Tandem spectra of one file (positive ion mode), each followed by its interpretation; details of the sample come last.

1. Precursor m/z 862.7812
dominant (50-100%) at m/z 563.5024 [C36H67O4+]	565.5169 [C36H69O4+]	575.5021 [C37H67O4+]	589.5173 [C38H69O4+].
major (15-50%) at m/z 95.0850 [C7H11+]	109.1006 [C8H13+]	123.1165 [C9H15+]	265.2523 [C18H33O+]	561.4865 [C36H65O4+]	577.5176 [C37H69O4+]	603.5339 [C39H71O4+].
minor (4-15%) at m/z 97.1008 [C7H13+]	111.1166 [C8H15+]	121.1006 [C9H13+]	135.1164 [C10H15+]	137.1322 [C10H17+]	149.1322 [C11H17+]	225.2200 [C15H29O+]	239.2354 [C16H31O+]	253.2520 [C17H33O+]	263.2366 [C18H31O+]	591.5370.
ID: Level 3: TG 51:2 | C54H100O6 | [M+NH4]+. Retention time: 27.8 min.

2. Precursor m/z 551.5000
dominant (50-100%) at m/z 95.0850 [C7H11+]	551.5013 [precursor].
major (15-50%) at m/z 97.1007 [C7H13+]	109.1008 [C8H13+]	123.1165 [C9H15+]	239.2364 [C16H31O+].
minor (4-15%) at m/z 111.1165 [C8H15+]	137.1322 [C10H17+]	151.1478 [C11H19+]	221.2260 [C16H29+].
trace (0-4%) at m/z 96.0884	99.0798	110.1039	121.1007	125.1322 [C9H17+]	135.1164	165.1633 [C12H21+]	179.1789	211.2052.
ID: Composition C35H67O4+; not identified further. Class: Glycerolipids. Confidence 1.00. Retention time: 27.6 min.

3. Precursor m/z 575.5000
dominant (50-100%) at m/z 575.5023 [precursor].
major (15-50%) at m/z 95.0850 [C7H11+].
minor (4-15%) at m/z 97.1006 [C7H13+]	109.1007 [C8H13+]	121.1008 [C9H13+]	123.1167 [C9H15+]	135.1164 [C10H15+]	137.1321 [C10H17+]	149.1324 [C11H17+]	239.2365 [C16H31O+]	263.2361 [C18H31O+].
trace (0-4%) at m/z 107.0853 [C8H11+]	111.1158 [C8H15+]	126.1344	151.1478 [C11H19+]	163.1471 [C12H19+]	175.1481 [C13H19+]	237.2218	245.2252 [C18H29+]	265.2545	301.6992	537.6357.
ID: C37H67O4+; most likely C37H68O5 as [M+H-H2O]+. No structure assigned. Class: Glycerolipids. Confidence 0.91. Retention time: 27.5 min.

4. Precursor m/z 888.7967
dominant (50-100%) at m/z 589.5176 [C38H69O4+]	591.5320 [C38H71O4+]	601.5184 [C39H69O4+].
major (15-50%) at m/z 95.0848 [C7H11+]	109.1007 [C8H13+]	263.2359 [C18H31O+].
minor (4-15%) at m/z 97.1006 [C7H13+]	111.1165 [C8H15+]	121.1008 [C9H13+]	123.1165 [C9H15+]	135.1164 [C10H15+]	137.1318 [C10H17+]	139.0064	149.1324 [C11H17+]	253.2491	265.2508	590.5196	592.5417	602.5191	603.5353	615.5307 [C40H71O4+]	872.7466.
ID: Lipid: TG 53:3 (C56H102O6, [M+NH4]+). Retention time: 27.8 min.

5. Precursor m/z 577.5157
dominant (50-100%) at m/z 95.0851 [C7H11+]	577.5179 [precursor].
major (15-50%) at m/z 97.1008 [C7H13+]	109.1009 [C8H13+]	121.1010 [C9H13+]	123.1166 [C9H15+]	135.1167 [C10H15+]	239.2366 [C16H31O+]	265.2521 [C18H33O+].
minor (4-15%) at m/z 93.0695 [C7H9+]	96.0884	107.0853 [C8H11+]	111.1166 [C8H15+]	125.1322 [C9H17+]	137.1323 [C10H17+]	149.1323 [C11H17+]	151.1479 [C11H19+]	163.1479 [C12H19+]	165.1635 [C12H21+]	221.2261 [C16H29+]	247.2418 [C18H31+]	266.2555.
ID: Composition C37H69O4+; not identified further. Confidence 1.00. Retention time: 27.9 min.

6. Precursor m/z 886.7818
dominant (50-100%) at m/z 589.5181 [C38H69O4+]	599.5018 [C39H67O4+].
major (15-50%) at m/z 95.0851 [C7H11+]	109.1008 [C8H13+]	263.2364 [C18H31O+]	587.5021 [C38H67O4+]	591.5338 [C38H71O4+]	601.5176 [C39H69O4+].
minor (4-15%) at m/z 93.0694 [C7H9+]	97.1007 [C7H13+]	107.0852 [C8H11+]	121.1009 [C9H13+]	123.1166 [C9H15+]	135.1167 [C10H15+]	137.1322 [C10H17+]	149.1322 [C11H17+]	163.1478 [C12H19+]	261.2210 [C18H29O+]	265.2520 [C18H33O+]	327.2889 [C20H39O3+]	563.5036 [C36H67O4+]	613.5176 [C40H69O4+].
ID: [M+NH4]+ of TG 53:4, C56H100O6 (rule-based lipid annotation). Retention time: 27.4 min.

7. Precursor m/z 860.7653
dominant (50-100%) at m/z 561.4869 [C36H65O4+]	563.5022 [C36H67O4+]	601.5194 [C39H69O4+].
major (15-50%) at m/z 95.0851 [C7H11+]	109.1007 [C8H13+]	121.1005 [C9H13+]	263.2376	575.5027 [C37H67O4+]	587.5038 [C38H67O4+]	589.5178 [C38H69O4+].
minor (4-15%) at m/z 93.0696 [C7H9+]	104.0128	111.1167 [C8H15+]	123.1163 [C9H15+]	135.1160 [C10H15+]	137.1330 [C10H17+]	161.1308	251.2331	265.2523 [C18H33O+]	311.8236	540.6774	573.4904.
ID: Level 3: TG 51:3 | C54H98O6 | [M+NH4]+. Retention time: 27.3 min.

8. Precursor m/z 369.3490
dominant (50-100%) at m/z 369.3507 [precursor].
minor (4-15%) at m/z 95.0851 [C7H11+]	109.1008 [C8H13+]	135.1166 [C10H15+]	147.1165 [C11H15+]	149.1321 [C11H17+]	161.1321 [C12H17+]	175.1477 [C13H19+]	189.1634 [C14H21+]	203.1791 [C15H23+]	215.1789 [C16H23+]	233.2260 [C17H29+]	243.2101 [C18H27+]	257.2256 [C19H29+]	259.2415 [C19H31+]	287.2726 [C21H35+ loss of C6H10].
trace (0-4%) at m/z 121.1008 [C9H13+]	123.1165 [C9H15+]	163.1478 [C12H19+]	219.2102 [C16H27+]	229.1945 [C17H25+]	273.2570 [C20H33+ loss of C7H12].
ID: Composition C27H45+; not identified further. Class: Steroids and steroid derivatives. Confidence 1.00. Retention time: 27.7 min.

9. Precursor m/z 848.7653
dominant (50-100%) at m/z 551.5015 [C35H67O4+]	575.5018 [C37H67O4+].
major (15-50%) at m/z 95.0850 [C7H11+]	313.2729 [C19H37O3+]	549.4859 [C35H65O4+]	577.5170 [C37H69O4+].
minor (4-15%) at m/z 97.1007 [C7H13+]	109.1007 [C8H13+]	121.1008 [C9H13+]	123.1165 [C9H15+]	135.1165 [C10H15+]	137.1321 [C10H17+]	239.2363 [C16H31O+]	245.2258 [C18H29+]	263.2365 [C18H31O+]	265.2523 [C18H33O+]	576.5052	603.5330 [C39H71O4+].
trace (0-4%) at m/z 111.1162	149.1323	547.4698	552.5071.
ID: Lipid: TG 50:2 (C53H98O6, [M+NH4]+). Sum composition; the individual chains are not resolved. Retention time: 27.7 min.

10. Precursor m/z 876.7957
dominant (50-100%) at m/z 577.5164 [C37H69O4+]	603.5317 [C39H71O4+].
major (15-50%) at m/z 265.2520 [C18H33O+].
minor (4-15%) at m/z 95.0850 [C7H11+]	109.1004 [C8H13+]	135.1172 [C10H15+]	239.2365 [C16H31O+]	247.2395	339.2900.
trace (0-4%) at m/z 103.0517	111.1163	131.0816	149.1320	180.8349	186.1954	200.1341	238.0819	428.1728	482.5791	729.8726	796.0941	799.1782.
ID: Level 3: TG 52:2 | C55H102O6 | [M+NH4]+. Retention time: 27.9 min.

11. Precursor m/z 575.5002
dominant (50-100%) at m/z 95.0851 [C7H11+]	109.1008 [C8H13+]	575.5022 [precursor].
major (15-50%) at m/z 97.1007 [C7H13+]	121.1009 [C9H13+]	123.1166 [C9H15+]	137.1322 [C10H17+]	239.2363 [C16H31O+]	263.2365 [C18H31O+].
minor (4-15%) at m/z 93.0694 [C7H9+]	107.0852 [C8H11+]	119.0853 [C9H11+]	133.1010 [C10H13+]	135.1166 [C10H15+]	147.1165 [C11H15+]	149.1322 [C11H17+]	151.1479 [C11H19+]	161.1321 [C12H17+]	163.1478 [C12H19+]	175.1478 [C13H19+]	245.2262 [C18H29+]	313.2729 [C19H37O3+].
ID: Composition C37H67O4+; not identified further. Class: Glycerolipids. Confidence 0.99. Retention time: 27.7 min.

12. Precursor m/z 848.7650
dominant (50-100%) at m/z 551.5016 [C35H67O4+]	575.5013 [C37H67O4+].
major (15-50%) at m/z 549.4825.
minor (4-15%) at m/z 95.0850 [C7H11+]	109.1007 [C8H13+]	123.1162 [C9H15+]	239.2358 [C16H31O+]	263.2362 [C18H31O+]	577.5151	603.5371.
trace (0-4%) at m/z 97.1006	121.1009	137.1315	212.9554	263.9114	284.7538	313.2745	655.8465	825.4671.
ID: Lipid: TG 50:2 (C53H98O6, [M+NH4]+). Retention time: 27.6 min.

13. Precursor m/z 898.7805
dominant (50-100%) at m/z 881.7555 [C57H101O6+ loss of NH3].
major (15-50%) at m/z 599.5588 [C37H75O5+]	601.5243	603.5451	625.5242.
minor (4-15%) at m/z 575.5272	577.5443	597.5563	863.7518.
trace (0-4%) at m/z 549.4854	882.7015.
ID: Composition C57H104NO6+; not identified further. Confidence 0.92. Retention time: 27.3 min.

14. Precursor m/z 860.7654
dominant (50-100%) at m/z 561.4872 [C36H65O4+]	563.5025 [C36H67O4+]	601.5175 [C39H69O4+].
major (15-50%) at m/z 95.0850 [C7H11+]	109.1007 [C8H13+]	575.5016 [C37H67O4+]	587.5018 [C38H67O4+].
minor (4-15%) at m/z 97.1007 [C7H13+]	111.1164 [C8H15+]	121.1007 [C9H13+]	123.1165 [C9H15+]	135.1166 [C10H15+]	149.1323 [C11H17+]	163.1470 [C12H19+]	225.2215 [C15H29O+]	263.2365 [C18H31O+]	265.2528 [C18H33O+]	339.2871	565.5177 [C36H69O4+]	573.4858 [C37H65O4+]	589.5182 [C38H69O4+]	603.5322 [C39H71O4+].
ID: [M+NH4]+ of TG 51:3, C54H98O6 (rule-based lipid annotation). Retention time: 27.4 min.

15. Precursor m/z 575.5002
dominant (50-100%) at m/z 95.0851 [C7H11+]	109.1008 [C8H13+]	575.5020 [precursor].
major (15-50%) at m/z 97.1007 [C7H13+]	121.1009 [C9H13+]	123.1165 [C9H15+]	135.1166 [C10H15+]	137.1322 [C10H17+]	239.2364 [C16H31O+]	263.2365 [C18H31O+].
minor (4-15%) at m/z 93.0694 [C7H9+]	107.0852 [C8H11+]	111.1165 [C8H15+]	119.0853 [C9H11+]	133.1010 [C10H13+]	147.1165 [C11H15+]	149.1322 [C11H17+]	151.1478 [C11H19+]	161.1321 [C12H17+]	163.1478 [C12H19+]	175.1477 [C13H19+]	245.2259 [C18H29+].
ID: Composition C37H67O4+; not identified further. Confidence 0.99. Retention time: 27.1 min.

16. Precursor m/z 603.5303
dominant (50-100%) at m/z 95.0850 [C7H11+]	121.1008 [C9H13+]	135.1166 [C10H15+]	603.5330 [precursor].
major (15-50%) at m/z 93.0694 [C7H9+]	97.1007 [C7H13+]	107.0852 [C8H11+]	109.1008 [C8H13+]	111.1165 [C8H15+]	123.1165 [C9H15+]	149.1321 [C11H17+]	247.2415 [C18H31+]	265.2519 [C18H33O+].
minor (4-15%) at m/z 111.0801 [C7H11O+]	136.1199	137.1322 [C10H17+]	139.1115 [C9H15O+]	153.1270 [C10H17O+]	163.1477 [C12H19+]	165.1633 [C12H21+]	177.1633 [C13H21+]	266.2552.
ID: Composition C39H71O4+; not identified further. Class: Glycerolipids. Confidence 1.00. Retention time: 28.0 min.

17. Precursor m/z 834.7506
dominant (50-100%) at m/z 537.4865 [C34H65O4+]	561.4866 [C36H65O4+]	575.5020 [C37H67O4+].
major (15-50%) at m/z 95.0851 [C7H11+]	109.1008 [C8H13+]	535.4709 [C34H63O4+].
minor (4-15%) at m/z 97.1007 [C7H13+]	121.1008 [C9H13+]	123.1165 [C9H15+]	135.1165 [C10H15+]	137.1321 [C10H17+]	151.1480 [C11H19+]	225.2206 [C15H29O+]	239.2361 [C16H31O+]	245.2255 [C18H29+]	263.2363 [C18H31O+]	313.2732 [C19H37O3+]	547.4708 [C35H63O4+]	549.4858 [C35H65O4+]	563.5015 [C36H67O4+]	577.5165 [C37H69O4+]	589.5178 [C38H69O4+].
ID: [M+NH4]+ of TG 49:2, C52H96O6 (rule-based lipid annotation). Only the total of carbons and double bonds is known. Retention time: 27.4 min.

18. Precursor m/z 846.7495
dominant (50-100%) at m/z 547.4706 [C35H63O4+]	549.4861 [C35H65O4+]	573.4861 [C37H65O4+].
major (15-50%) at m/z 95.0850 [C7H11+]	109.1007 [C8H13+]	263.2363 [C18H31O+]	575.5026 [C37H67O4+]	601.5176 [C39H69O4+].
minor (4-15%) at m/z 97.1006 [C7H13+]	107.0854 [C8H11+]	121.1009 [C9H13+]	123.1165 [C9H15+]	135.1168 [C10H15+]	137.1321 [C10H17+]	149.1324 [C11H17+]	211.2054 [C14H27O+]	237.2204 [C16H29O+]	239.2361 [C16H31O+]	245.2257 [C18H29+]	265.2519 [C18H33O+]	313.2722 [C19H37O3+]	551.5017 [C35H67O4+].
ID: [M+NH4]+ of TG 50:3, C53H96O6 (rule-based lipid annotation). Retention time: 27.1 min.

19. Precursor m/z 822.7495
dominant (50-100%) at m/z 523.4701 [C33H63O4+]	549.4858 [C35H65O4+]	577.5172 [C37H69O4+].
major (15-50%) at m/z 95.0849 [C7H11+].
minor (4-15%) at m/z 97.1006 [C7H13+]	109.1007 [C8H13+]	111.1164 [C8H15+]	123.1165 [C9H15+]	135.1162 [C10H15+]	211.2054 [C14H27O+]	239.2365 [C16H31O+]	265.2520 [C18H33O+]	551.5007 [C35H67O4+].
trace (0-4%) at m/z 121.1011	137.1319	149.1324	227.7870	237.2207	247.2417	313.2730	521.4576	605.5482.
ID: Lipid: TG 48:1 (C51H96O6, [M+NH4]+). Retention time: 27.5 min.

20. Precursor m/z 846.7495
dominant (50-100%) at m/z 551.5016 [C35H67O4+]	573.4859 [C37H65O4+].
major (15-50%) at m/z 95.0850 [C7H11+]	109.1008 [C8H13+]	121.1008 [C9H13+]	239.2367 [C16H31O+]	313.2731 [C19H37O3+].
minor (4-15%) at m/z 93.0697 [C7H9+]	97.1012 [C7H13+]	107.0852 [C8H11+]	123.1166 [C9H15+]	135.1169 [C10H15+]	137.1319 [C10H17+]	163.1476 [C12H19+]	243.2099 [C18H27+]	261.2212 [C18H29O+]	547.4705 [C35H63O4+]	549.4855 [C35H65O4+]	575.5016 [C37H67O4+]	577.5176 [C37H69O4+]	601.5188 [C39H69O4+].
trace (0-4%) at m/z 165.1635.
ID: Level 3: TG 50:3 | C53H96O6 | [M+NH4]+. Retention time: 27.3 min.

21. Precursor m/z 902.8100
dominant (50-100%) at m/z 603.5324 [C39H71O4+].
major (15-50%) at m/z 265.2518 [C18H33O+]	604.5355.
minor (4-15%) at m/z 95.0850 [C7H11+]	97.1007 [C7H13+]	109.1008 [C8H13+]	111.1163 [C8H15+]	121.1005 [C9H13+]	135.1167 [C10H15+]	247.2413 [C18H31+]	339.2893 [C21H39O3+].
trace (0-4%) at m/z 93.0688	107.0848	123.1168	149.1324	163.1486.
ID: triacylglycerol; TG 54:3; C57H104O6; [M+NH4]+. Sum composition; the individual chains are not resolved. Retention time: 27.9 min.

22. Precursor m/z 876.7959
dominant (50-100%) at m/z 577.5166 [C37H69O4+]	603.5323 [C39H71O4+].
major (15-50%) at m/z 95.0850 [C7H11+]	575.5016 [C37H67O4+]	579.5322 [C37H71O4+].
minor (4-15%) at m/z 97.1006 [C7H13+]	109.1006 [C8H13+]	121.1007 [C9H13+]	123.1165 [C9H15+]	239.2367 [C16H31O+]	247.2410 [C18H31+]	265.2519 [C18H33O+].
trace (0-4%) at m/z 107.0851	111.1165	112.8922	135.1160	137.1320	163.1479	263.2368	313.2701	679.9254	853.0952.
ID: [M+NH4]+ of TG 52:2, C55H102O6 (rule-based lipid annotation). Sum composition; the individual chains are not resolved. Retention time: 28.1 min.

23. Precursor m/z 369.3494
dominant (50-100%) at m/z 369.3505 [precursor].
minor (4-15%) at m/z 95.0850 [C7H11+]	109.1007 [C8H13+]	135.1165 [C10H15+]	147.1164 [C11H15+]	149.1320 [C11H17+]	161.1320 [C12H17+]	175.1476 [C13H19+]	189.1633 [C14H21+]	203.1789 [C15H23+]	215.1788 [C16H23+]	233.2256 [C17H29+]	243.2100 [C18H27+]	257.2256 [C19H29+]	259.2413 [C19H31+]	287.2722 [C21H35+ loss of C6H10].
trace (0-4%) at m/z 121.1008 [C9H13+]	123.1165 [C9H15+]	163.1477 [C12H19+]	201.1633 [C15H21+]	229.1945 [C17H25+]	273.2568 [C20H33+ loss of C7H12].
ID: Composition C27H45+; not identified further. Class: Steroids and steroid derivatives. Confidence 1.00. Retention time: 27.9 min.

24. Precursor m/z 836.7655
dominant (50-100%) at m/z 537.4860 [C34H65O4+]	563.5016 [C36H67O4+]	577.5171 [C37H69O4+].
major (15-50%) at m/z 95.0851 [C7H11+]	109.1008 [C8H13+]	549.4861 [C35H65O4+]	551.5021 [C35H67O4+].
minor (4-15%) at m/z 97.1005 [C7H13+]	111.1164 [C8H15+]	121.1010 [C9H13+]	123.1163 [C9H15+]	135.1162 [C10H15+]	137.1326 [C10H17+]	151.1482 [C11H19+]	225.2213 [C15H29O+]	239.2364 [C16H31O+]	265.2514 [C18H33O+]	313.2746	565.5155 [C36H69O4+]	591.5302.
trace (0-4%) at m/z 247.2421	535.4706.
ID: Level 3: TG 49:1 | C52H98O6 | [M+NH4]+. Retention time: 27.8 min.

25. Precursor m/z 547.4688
dominant (50-100%) at m/z 95.0851 [C7H11+]	109.1008 [C8H13+]	547.4706 [precursor].
major (15-50%) at m/z 97.1007 [C7H13+]	121.1009 [C9H13+]	123.1166 [C9H15+]	135.1166 [C10H15+]	137.1322 [C10H17+]	211.2054 [C14H27O+]	263.2365 [C18H31O+].
minor (4-15%) at m/z 93.0694 [C7H9+]	107.0852 [C8H11+]	111.1165 [C8H15+]	119.0853 [C9H11+]	133.1010 [C10H13+]	147.1165 [C11H15+]	149.1322 [C11H17+]	151.1479 [C11H19+]	161.1321 [C12H17+]	163.1478 [C12H19+]	175.1477 [C13H19+]	245.2259 [C18H29+].
ID: Composition C35H63O4+; not identified further. Class: Glycerolipids. Confidence 0.97. Retention time: 27.0 min.

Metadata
Species: Homo sapiens
Mass spectrometer: LTQ Velos ETD
Material: blood plasma
Clinical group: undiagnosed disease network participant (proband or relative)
Method: LC-MS/MS lipidomics positive mode
Data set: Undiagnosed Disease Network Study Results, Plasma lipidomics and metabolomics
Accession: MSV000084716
